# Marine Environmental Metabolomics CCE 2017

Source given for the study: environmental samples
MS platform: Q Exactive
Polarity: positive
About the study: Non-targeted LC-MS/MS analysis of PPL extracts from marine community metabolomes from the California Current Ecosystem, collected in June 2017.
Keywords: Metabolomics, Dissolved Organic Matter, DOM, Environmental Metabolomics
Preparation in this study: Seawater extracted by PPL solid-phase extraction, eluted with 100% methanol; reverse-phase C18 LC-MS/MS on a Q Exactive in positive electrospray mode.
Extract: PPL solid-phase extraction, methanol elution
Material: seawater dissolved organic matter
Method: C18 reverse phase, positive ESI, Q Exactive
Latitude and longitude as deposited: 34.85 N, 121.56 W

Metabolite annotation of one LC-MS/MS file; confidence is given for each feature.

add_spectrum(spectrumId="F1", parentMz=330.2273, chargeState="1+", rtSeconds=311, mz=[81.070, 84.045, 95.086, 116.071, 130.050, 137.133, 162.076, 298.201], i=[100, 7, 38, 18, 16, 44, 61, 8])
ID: Likely formula C17H31NO5 ([M+H]+, ion C17H32NO5+). Estimated probability 0.74.
Annotated peaks: 81.070 C6H9+ | 84.045 C4H6NO+ | 95.086 C7H11+ | 116.071 C5H10NO2+ | 130.050 C5H8NO3+ | 137.133 C10H17+ (C7H15NO5 lost) | 162.076 C6H12NO4+ (C11H20O lost) | 298.201 C16H28NO4+ (CH4O lost)

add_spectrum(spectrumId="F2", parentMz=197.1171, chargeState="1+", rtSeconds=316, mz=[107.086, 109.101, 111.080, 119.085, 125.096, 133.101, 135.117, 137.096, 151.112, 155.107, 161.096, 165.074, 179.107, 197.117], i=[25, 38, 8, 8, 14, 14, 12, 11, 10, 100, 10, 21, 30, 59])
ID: Composition C11H17O3+; not identified further. Estimated probability 1.00.
Annotated peaks: 107.086 C8H11+ (C3H6O3 lost) | 109.101 C8H13+ (C3H4O3 lost) | 111.080 C7H11O+ (C4H6O2 lost) | 119.085 C9H11+ (C2H6O3 lost) | 125.096 C8H13O+ (C3H4O2 lost) | 133.101 C10H13+ (CH2O2 + H2O lost) | 135.117 C10H15+ (CH2O3 lost) | 137.096 C9H13O+ (C2H4O2 lost) | 151.112 C10H15O+ (CH2O2 lost) | 155.107 C9H15O2+ (C2H2O lost) | 161.096 C11H13O+ (2 H2O lost) | 179.107 C11H15O2+ (H2O lost) | 197.117 precursor

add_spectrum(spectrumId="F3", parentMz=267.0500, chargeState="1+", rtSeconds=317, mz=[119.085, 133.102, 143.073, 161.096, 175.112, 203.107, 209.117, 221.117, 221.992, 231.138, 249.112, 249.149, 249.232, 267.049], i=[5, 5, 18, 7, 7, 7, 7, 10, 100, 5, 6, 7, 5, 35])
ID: Likely formula C12H15BrN2 ([M+H]+, ion C12H16BrN2+). Likely class: Indoles and derivatives. Estimated probability 0.96.
Annotated peaks: 119.085 C9H11+ (C3H5BrN2 lost) | 133.102 C10H13+ (C2H3BrN2 lost) | 143.073 C10H9N+• | 221.992 C10H9BrN+ (C2H7N lost) | 267.049 precursor

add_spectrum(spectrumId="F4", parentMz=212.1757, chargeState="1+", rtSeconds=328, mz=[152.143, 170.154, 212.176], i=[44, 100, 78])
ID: Likely formula C11H21N3O ([M+H]+, ion C11H22N3O+). Estimated probability 0.82.
Annotated peaks: 152.143 C10H18N+ (CH4N2O lost) | 170.154 C10H20NO+ (CH2N2 lost) | 212.176 precursor

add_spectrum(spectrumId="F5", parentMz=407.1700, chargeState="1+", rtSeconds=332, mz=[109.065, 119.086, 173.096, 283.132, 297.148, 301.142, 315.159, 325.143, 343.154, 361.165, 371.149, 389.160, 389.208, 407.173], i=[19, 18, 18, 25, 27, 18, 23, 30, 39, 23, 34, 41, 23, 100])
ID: Unknown.

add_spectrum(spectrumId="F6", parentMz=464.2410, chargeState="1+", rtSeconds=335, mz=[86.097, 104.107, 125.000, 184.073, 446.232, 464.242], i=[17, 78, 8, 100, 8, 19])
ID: Level 4: C21H38NO8P | [M+H]+.
Annotated peaks: 86.097 C5H12N+ | 104.107 C5H14NO+ | 125.000 C2H6O4P+ | 184.073 C5H15NO4P+ | 446.232 C21H37NO7P+ (H2O lost) | 464.242 precursor

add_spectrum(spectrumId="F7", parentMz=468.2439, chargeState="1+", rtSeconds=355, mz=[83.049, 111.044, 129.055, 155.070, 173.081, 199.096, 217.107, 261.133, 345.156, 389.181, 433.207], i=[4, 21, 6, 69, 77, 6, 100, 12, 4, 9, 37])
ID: Likely formula C20H34O11 ([M+NH4]+, ion C20H38NO11+). Likely class: Carboxylic acids and derivatives. Estimated probability 0.97.
Structure candidates for C20H34O11 [M+NH4]+, most likely first: O=C(O)CCCCC(=O)OCCOCCOCCOCCOC(=O)CCCCC(=O)O, p=7% | O=C(CCCCC(=O)OCCOCCOC(=O)CCCCC(=O)OCCO)OCCO (in silico), p=5% | something else, p=88%
Annotated peaks: 83.049 C5H7O+ | 111.044 C6H7O2+ | 129.055 C6H9O3+ | 155.070 C8H11O3+ | 173.081 C8H13O4+ | 199.096 C10H15O4+ | 217.107 C10H17O5+ | 261.133 C12H21O6+ | 389.181 C18H29O9+ (C2H9NO2 lost) | 433.207 C20H33O10+ (H2O + NH3 lost)

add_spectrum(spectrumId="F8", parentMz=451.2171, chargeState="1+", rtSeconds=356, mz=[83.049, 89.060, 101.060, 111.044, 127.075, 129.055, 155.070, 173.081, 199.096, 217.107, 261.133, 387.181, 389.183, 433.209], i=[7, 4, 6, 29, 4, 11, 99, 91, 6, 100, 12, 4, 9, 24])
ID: Likely formula C20H34O11 ([M+H]+, ion C20H35O11+). Likely class: Carboxylic acids and derivatives. Estimated probability 0.97.
Structure candidates for C20H34O11 [M+H]+, most likely first: O=C(O)CCCCC(=O)OCCOCCOC(=O)CCCCC(=O)OCCOCCO (in silico), p=8% | O=C(CCCCC(=O)OCCOCCOC(=O)CCCCC(=O)OCCO)OCCO (in silico), p=6% | something else, p=86%
Annotated peaks: 83.049 C5H7O+ | 89.060 C4H9O2+ | 101.060 C5H9O2+ | 111.044 C6H7O2+ | 127.075 C7H11O2+ | 129.055 C6H9O3+ | 155.070 C8H11O3+ | 173.081 C8H13O4+ | 199.096 C10H15O4+ | 217.107 C10H17O5+ | 261.133 C12H21O6+ (C8H14O5 lost)

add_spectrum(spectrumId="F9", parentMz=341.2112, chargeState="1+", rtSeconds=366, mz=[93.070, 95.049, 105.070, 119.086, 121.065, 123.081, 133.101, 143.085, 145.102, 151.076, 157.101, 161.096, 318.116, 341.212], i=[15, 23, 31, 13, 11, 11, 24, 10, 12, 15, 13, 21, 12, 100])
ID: Composition C22H29O3+; not identified further. Estimated probability 1.00.
Annotated peaks: 93.070 C7H9+ | 95.049 C6H7O+ | 105.070 C8H9+ | 119.086 C9H11+ | 121.065 C8H9O+ | 123.081 C8H11O+ | 133.101 C10H13+ | 143.085 C11H11+ (C11H18O3 lost) | 151.076 C9H11O2+ (C13H18O lost) | 157.101 C12H13+ (C10H16O3 lost) | 161.096 C11H13O+ (C11H16O2 lost) | 341.212 precursor

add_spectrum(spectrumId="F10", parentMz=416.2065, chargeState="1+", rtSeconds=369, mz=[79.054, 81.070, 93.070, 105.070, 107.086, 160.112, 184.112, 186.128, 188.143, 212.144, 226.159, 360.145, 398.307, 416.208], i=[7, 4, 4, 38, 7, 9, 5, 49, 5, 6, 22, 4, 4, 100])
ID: Likely formula C23H29NO6 ([M+H]+, ion C23H30NO6+). Estimated probability 0.82.
Structure candidates for C23H29NO6 [M+H]+, most likely first: Protostemotinine, COC1=C(C)C(=O)OC12C(=O)C(C)=C1CCCCN3C(C4CC(C)C(=O)O4)CCC132, p=8% | COCCC=CC12C3CC4C5C(C)C(=C6OC(=O)C(C)=C6OC)OC5(O3)C1CCN42, p=5% | something else, p=87%
Annotated peaks: 79.054 C6H7+ | 81.070 C6H9+ | 93.070 C7H9+ | 105.070 C8H9+ | 107.086 C8H11+ | 160.112 C11H14N+ | 184.112 C13H14N+ | 186.128 C13H16N+ | 188.143 C13H18N+ | 212.144 C15H18N+ | 226.159 C16H20N+ (C7H10O6 lost) | 360.145 C19H22NO6+ (C4H8 lost) | 416.208 precursor

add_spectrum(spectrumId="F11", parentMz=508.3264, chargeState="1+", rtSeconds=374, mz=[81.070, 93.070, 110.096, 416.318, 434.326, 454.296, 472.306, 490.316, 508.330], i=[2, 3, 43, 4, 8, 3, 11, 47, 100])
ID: Composition C28H46NO7+; not identified further. Estimated probability 1.00.
Annotated peaks: 81.070 C6H9+ | 93.070 C7H9+ | 110.096 C7H12N+ | 434.326 C26H44NO4+ (C2H2O3 lost) | 454.296 C28H40NO4+ (3 H2O lost) | 472.306 C28H42NO5+ (2 H2O lost) | 490.316 C28H44NO6+ (H2O lost) | 508.330 precursor

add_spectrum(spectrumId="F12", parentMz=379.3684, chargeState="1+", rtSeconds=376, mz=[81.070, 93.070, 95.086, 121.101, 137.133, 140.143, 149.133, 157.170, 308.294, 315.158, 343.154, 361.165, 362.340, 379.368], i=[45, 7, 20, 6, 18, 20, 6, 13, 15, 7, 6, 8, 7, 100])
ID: Likely formula C24H46N2O ([M+H]+, ion C24H47N2O+). Estimated probability 0.77.
Annotated peaks: 81.070 C6H9+ | 93.070 C7H9+ | 95.086 C7H11+ | 121.101 C9H13+ | 137.133 C10H17+ | 140.143 C9H18N+ | 149.133 C11H17+ | 157.170 C9H21N2+ | 308.294 C20H38NO+ (C4H9N lost) | 379.368 precursor

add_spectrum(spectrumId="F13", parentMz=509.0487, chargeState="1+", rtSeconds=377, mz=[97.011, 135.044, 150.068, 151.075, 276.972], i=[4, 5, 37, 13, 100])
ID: No confident match or formula.

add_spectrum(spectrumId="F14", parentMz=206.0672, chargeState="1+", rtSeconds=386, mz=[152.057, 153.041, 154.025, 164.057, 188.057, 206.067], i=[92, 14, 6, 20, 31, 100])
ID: Composition C8H8N5O2+; not identified further. Likely class: Imidazopyrimidines. Estimated probability 1.00.
Annotated peaks: 152.057 C5H6N5O+ (C3H2O lost) | 153.041 C5H5N4O2+ (C3H3N lost) | 164.057 C6H6N5O+ (C2H2O lost) | 188.057 C8H6N5O+ (H2O lost) | 206.067 precursor

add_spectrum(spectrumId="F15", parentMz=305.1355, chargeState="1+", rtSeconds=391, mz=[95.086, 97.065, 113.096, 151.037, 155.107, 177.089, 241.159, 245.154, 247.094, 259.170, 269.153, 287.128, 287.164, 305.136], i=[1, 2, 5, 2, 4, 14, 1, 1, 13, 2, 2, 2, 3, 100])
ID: Likely formula C15H22O5 ([M+Na]+, ion C15H22NaO5+). Estimated probability 0.91.
Annotated peaks: 95.086 C7H11+ | 97.065 C6H9O+ | 113.096 C7H13O+ (C8H9NaO4 lost) | 151.037 C6H8NaO3+ (C9H14O2 lost) | 155.107 C9H15O2+ (C6H7NaO3 lost) | 177.089 C9H14NaO2+ (C6H8O3 lost) | 247.094 C12H16NaO4+ (C3H6O lost) | 305.136 precursor

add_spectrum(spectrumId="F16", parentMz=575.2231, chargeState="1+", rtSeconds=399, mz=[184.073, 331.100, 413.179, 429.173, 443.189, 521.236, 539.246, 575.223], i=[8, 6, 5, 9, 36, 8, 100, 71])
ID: No confident match or formula.

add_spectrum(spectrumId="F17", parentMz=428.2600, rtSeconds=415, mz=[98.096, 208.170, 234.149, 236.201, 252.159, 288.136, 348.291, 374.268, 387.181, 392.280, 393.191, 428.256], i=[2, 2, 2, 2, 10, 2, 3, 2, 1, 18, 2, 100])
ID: Unassigned.

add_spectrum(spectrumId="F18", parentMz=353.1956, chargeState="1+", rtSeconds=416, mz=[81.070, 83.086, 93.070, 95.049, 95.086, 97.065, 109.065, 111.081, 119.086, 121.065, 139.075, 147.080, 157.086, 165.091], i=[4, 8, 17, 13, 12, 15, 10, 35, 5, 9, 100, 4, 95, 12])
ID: Composition C19H29O6+; not identified further. Estimated probability 1.00.
Annotated peaks: 81.070 C6H9+ | 83.086 C6H11+ | 93.070 C7H9+ | 95.049 C6H7O+ | 95.086 C7H11+ | 97.065 C6H9O+ | 109.065 C7H9O+ | 111.081 C7H11O+ | 119.086 C9H11+ | 121.065 C8H9O+ | 139.075 C8H11O2+ | 147.080 C10H11O+ | 157.086 C8H13O3+ (C11H16O3 lost) | 165.091 C10H13O2+ (C9H16O4 lost)

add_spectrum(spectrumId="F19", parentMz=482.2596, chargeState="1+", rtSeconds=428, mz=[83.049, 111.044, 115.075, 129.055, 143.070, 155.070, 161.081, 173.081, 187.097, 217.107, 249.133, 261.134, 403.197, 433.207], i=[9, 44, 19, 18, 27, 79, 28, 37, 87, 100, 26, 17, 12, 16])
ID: Likely formula C21H36O11 ([M+NH4]+, ion C21H40NO11+). Estimated probability 0.95.
Annotated peaks: 83.049 C5H7O+ | 111.044 C6H7O2+ | 115.075 C6H11O2+ | 129.055 C6H9O3+ | 143.070 C7H11O3+ | 155.070 C8H11O3+ | 161.081 C7H13O4+ | 173.081 C8H13O4+ | 187.097 C9H15O4+ | 217.107 C10H17O5+ | 249.133 C11H21O6+ | 261.134 C12H21O6+ | 403.197 C19H31O9+ (C2H9NO2 lost) | 433.207 C20H33O10+ (CH7NO lost)

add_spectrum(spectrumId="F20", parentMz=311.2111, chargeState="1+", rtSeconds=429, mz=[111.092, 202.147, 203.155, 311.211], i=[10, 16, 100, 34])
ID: Ion formula probably C20H27N2O+. Estimated probability 0.79.
Annotated peaks: 111.092 C6H11N2+ | 202.147 C13H18N2+• | 203.155 C13H19N2+ (C7H8O lost) | 311.211 precursor

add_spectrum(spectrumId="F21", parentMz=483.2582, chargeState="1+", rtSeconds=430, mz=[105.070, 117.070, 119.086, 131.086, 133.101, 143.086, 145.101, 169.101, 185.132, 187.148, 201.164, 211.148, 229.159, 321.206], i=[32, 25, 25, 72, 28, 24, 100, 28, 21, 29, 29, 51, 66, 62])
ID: Composition C25H39O9+; not identified further. Estimated probability 0.98.
Annotated peaks: 105.070 C8H9+ | 117.070 C9H9+ | 119.086 C9H11+ | 131.086 C10H11+ | 133.101 C10H13+ | 143.086 C11H11+ | 169.101 C13H13+ | 185.132 C14H17+ | 187.148 C14H19+ | 201.164 C15H21+ | 211.148 C16H19+ | 229.159 C16H21O+ | 321.206 C19H29O4+ (C6H10O5 lost)

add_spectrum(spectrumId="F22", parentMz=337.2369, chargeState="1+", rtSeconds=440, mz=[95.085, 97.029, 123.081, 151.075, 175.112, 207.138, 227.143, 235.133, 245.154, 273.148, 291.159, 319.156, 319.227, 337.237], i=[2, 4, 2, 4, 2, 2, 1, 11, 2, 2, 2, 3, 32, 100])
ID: Composition C20H33O4+; not identified further. Estimated probability 1.00.
Annotated peaks: 95.085 C7H11+ | 97.029 C5H5O2+ | 123.081 C8H11O+ | 151.075 C9H11O2+ (C11H22O2 lost) | 175.112 C12H15O+ (C8H18O3 lost) | 207.138 C13H19O2+ (C7H14O2 lost) | 235.133 C14H19O3+ (C6H14O lost) | 319.227 C20H31O3+ (H2O lost) | 337.237 precursor

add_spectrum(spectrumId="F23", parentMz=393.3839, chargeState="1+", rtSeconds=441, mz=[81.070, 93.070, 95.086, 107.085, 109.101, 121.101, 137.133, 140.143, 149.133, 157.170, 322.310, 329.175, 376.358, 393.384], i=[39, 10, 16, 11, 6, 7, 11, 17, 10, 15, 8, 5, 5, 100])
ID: Likely formula C25H48N2O ([M+H]+, ion C25H49N2O+). Likely class: Prenol lipids. Estimated probability 0.83.
Annotated peaks: 81.070 C6H9+ | 93.070 C7H9+ | 95.086 C7H11+ | 107.085 C8H11+ | 109.101 C8H13+ | 121.101 C9H13+ | 137.133 C10H17+ | 140.143 C9H18N+ | 149.133 C11H17+ | 157.170 C9H21N2+ | 322.310 C21H40NO+ (C4H9N lost) | 376.358 C25H46NO+ (NH3 lost) | 393.384 precursor

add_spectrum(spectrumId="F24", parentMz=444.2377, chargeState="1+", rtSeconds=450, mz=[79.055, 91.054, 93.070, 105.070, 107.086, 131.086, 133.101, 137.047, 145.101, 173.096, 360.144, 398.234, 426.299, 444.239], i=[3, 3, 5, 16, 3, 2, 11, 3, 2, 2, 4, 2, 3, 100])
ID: Likely formula C25H33NO6 ([M+H]+, ion C25H34NO6+). Estimated probability 0.76.
Annotated peaks: 79.055 C6H7+ | 91.054 C7H7+ | 93.070 C7H9+ | 105.070 C8H9+ | 107.086 C8H11+ | 131.086 C10H11+ | 133.101 C10H13+ | 137.047 C7H7NO2+• | 173.096 C12H13O+ | 360.144 C19H22NO6+ (C6H12 lost) | 398.234 C24H32NO4+ (CH2O2 lost) | 444.239 precursor

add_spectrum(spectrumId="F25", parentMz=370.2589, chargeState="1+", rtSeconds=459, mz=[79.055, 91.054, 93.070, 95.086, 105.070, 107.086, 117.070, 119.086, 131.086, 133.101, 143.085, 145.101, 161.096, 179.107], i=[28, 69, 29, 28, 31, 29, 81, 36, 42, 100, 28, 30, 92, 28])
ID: Composition C20H36NO5+; not identified further. Estimated probability 1.00.
Annotated peaks: 79.055 C6H7+ | 91.054 C7H7+ | 93.070 C7H9+ | 95.086 C7H11+ | 105.070 C8H9+ | 107.086 C8H11+ | 117.070 C9H9+ | 119.086 C9H11+ | 131.086 C10H11+ | 133.101 C10H13+ | 143.085 C11H11+ | 161.096 C11H13O+ | 179.107 C11H15O2+ (C9H21NO3 lost)

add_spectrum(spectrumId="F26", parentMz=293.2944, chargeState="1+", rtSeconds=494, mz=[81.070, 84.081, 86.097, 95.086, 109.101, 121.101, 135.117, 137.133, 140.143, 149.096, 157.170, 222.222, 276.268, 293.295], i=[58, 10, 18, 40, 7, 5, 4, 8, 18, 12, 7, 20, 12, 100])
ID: Likely formula C19H36N2 ([M+H]+, ion C19H37N2+). Estimated probability 0.86.
Annotated peaks: 81.070 C6H9+ | 84.081 C5H10N+ | 86.097 C5H12N+ | 95.086 C7H11+ (C12H26N2 lost) | 109.101 C8H13+ (C11H24N2 lost) | 121.101 C9H13+ (C10H24N2 lost) | 135.117 C10H15+ (C9H22N2 lost) | 137.133 C10H17+ (C9H20N2 lost) | 140.143 C9H18N+ (C10H19N lost) | 157.170 C9H21N2+ (C10H16 lost) | 222.222 C15H28N+ (C4H9N lost) | 276.268 C19H34N+ (NH3 lost) | 293.295 precursor

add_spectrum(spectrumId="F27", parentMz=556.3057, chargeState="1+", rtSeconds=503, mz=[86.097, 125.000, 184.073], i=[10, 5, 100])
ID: Composition C28H47NO8P+; not identified further. Estimated probability 0.96.
Annotated peaks: 86.097 C5H12N+ | 125.000 C2H6O4P+ | 184.073 C5H15NO4P+

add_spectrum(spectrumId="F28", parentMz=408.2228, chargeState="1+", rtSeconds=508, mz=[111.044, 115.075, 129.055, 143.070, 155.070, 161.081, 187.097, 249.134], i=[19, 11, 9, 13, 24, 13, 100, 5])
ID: Likely formula C18H30O9 ([M+NH4]+, ion C18H34NO9+). Likely class: Carboxylic acids and derivatives. Estimated probability 0.99.
Structure candidates for C18H30O9 [M+NH4]+, most likely first: COC(=O)CCCCC(=O)OCCOCCOC(=O)CCCCC(=O)OC (in silico), p=16% | CCCC(C(=O)OC)C(=O)OCCOCCOC(=O)C(CCC)C(=O)OC, p=5% | COC(=O)C(C(=O)OCCOCCOC(=O)C(C(=O)OC)C(C)C)C(C)C, p=5% | something else, p=74%
Annotated peaks: 111.044 C6H7O2+ | 115.075 C6H11O2+ | 129.055 C6H9O3+ | 143.070 C7H11O3+ | 155.070 C8H11O3+ | 161.081 C7H13O4+ | 187.097 C9H15O4+ | 249.134 C11H21O6+ (C7H13NO3 lost)

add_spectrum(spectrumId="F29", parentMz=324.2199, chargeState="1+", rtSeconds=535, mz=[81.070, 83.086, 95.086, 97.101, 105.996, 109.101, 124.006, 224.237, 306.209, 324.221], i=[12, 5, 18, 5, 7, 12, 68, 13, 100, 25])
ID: Likely formula C15H33NO4S ([M+H]+, ion C15H34NO4S+). Likely class: Organic sulfonic acids and derivatives. Estimated probability 0.97.
Structure candidates for C15H33NO4S [M+H]+, most likely first: CCCCCCCCCCCCC(O)C(N)CS(=O)(=O)O (in silico), p=13% | CC(C)CCCCCCCCCC(O)C(N)CS(=O)(=O)O (in silico), p=3% | something else, p=84%
Annotated peaks: 81.070 C6H9+ | 83.086 C6H11+ | 95.086 C7H11+ | 97.101 C7H13+ | 105.996 C2H4NO2S+ | 109.101 C8H13+ | 124.006 C2H6NO3S+ | 224.237 C15H30N+ (H4O4S lost) | 306.209 C15H32NO3S+ (H2O lost) | 324.221 precursor

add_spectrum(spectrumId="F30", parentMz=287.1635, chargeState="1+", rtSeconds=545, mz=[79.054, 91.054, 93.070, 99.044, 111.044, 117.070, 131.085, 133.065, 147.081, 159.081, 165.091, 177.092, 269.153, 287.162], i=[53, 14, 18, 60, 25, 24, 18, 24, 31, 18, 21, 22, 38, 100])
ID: No annotation.

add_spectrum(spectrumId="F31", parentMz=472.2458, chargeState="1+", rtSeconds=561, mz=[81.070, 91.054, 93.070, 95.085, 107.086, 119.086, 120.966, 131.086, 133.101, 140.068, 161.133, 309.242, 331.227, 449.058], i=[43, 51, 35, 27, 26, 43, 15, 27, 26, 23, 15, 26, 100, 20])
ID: Composition C23H39NO7P+; not identified further. Likely class: Glycerophospholipids. Estimated probability 0.99.
Annotated peaks: 81.070 C6H9+ | 91.054 C7H7+ | 93.070 C7H9+ | 95.085 C7H11+ | 107.086 C8H11+ | 119.086 C9H11+ | 131.086 C10H11+ | 133.101 C10H13+ | 161.133 C12H17+ | 309.242 C19H33O3+ (C4H6NO4P lost) | 331.227 C21H31O3+ (C2H8NO4P lost)

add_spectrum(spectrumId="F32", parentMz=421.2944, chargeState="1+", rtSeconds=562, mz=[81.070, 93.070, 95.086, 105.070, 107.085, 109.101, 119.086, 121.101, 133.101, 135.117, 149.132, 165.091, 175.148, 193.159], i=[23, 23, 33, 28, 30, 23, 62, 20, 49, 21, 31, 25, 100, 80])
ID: Composition C25H41O5+; not identified further. Estimated probability 1.00.
Annotated peaks: 81.070 C6H9+ | 93.070 C7H9+ | 95.086 C7H11+ | 105.070 C8H9+ | 107.085 C8H11+ | 109.101 C8H13+ | 119.086 C9H11+ | 121.101 C9H13+ | 133.101 C10H13+ | 135.117 C10H15+ | 149.132 C11H17+ | 165.091 C10H13O2+ | 175.148 C13H19+ | 193.159 C13H21O+

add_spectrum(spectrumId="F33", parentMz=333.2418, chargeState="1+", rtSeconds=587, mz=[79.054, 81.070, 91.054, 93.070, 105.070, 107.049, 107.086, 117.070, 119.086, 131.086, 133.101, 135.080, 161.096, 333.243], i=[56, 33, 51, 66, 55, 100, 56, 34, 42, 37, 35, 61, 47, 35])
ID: Composition C21H33O3+; not identified further. Estimated probability 1.00.
Annotated peaks: 79.054 C6H7+ | 81.070 C6H9+ | 91.054 C7H7+ | 93.070 C7H9+ | 105.070 C8H9+ | 107.049 C7H7O+ | 107.086 C8H11+ | 117.070 C9H9+ | 119.086 C9H11+ | 131.086 C10H11+ | 133.101 C10H13+ | 135.080 C9H11O+ (C12H22O2 lost) | 161.096 C11H13O+ (C10H20O2 lost) | 333.243 precursor
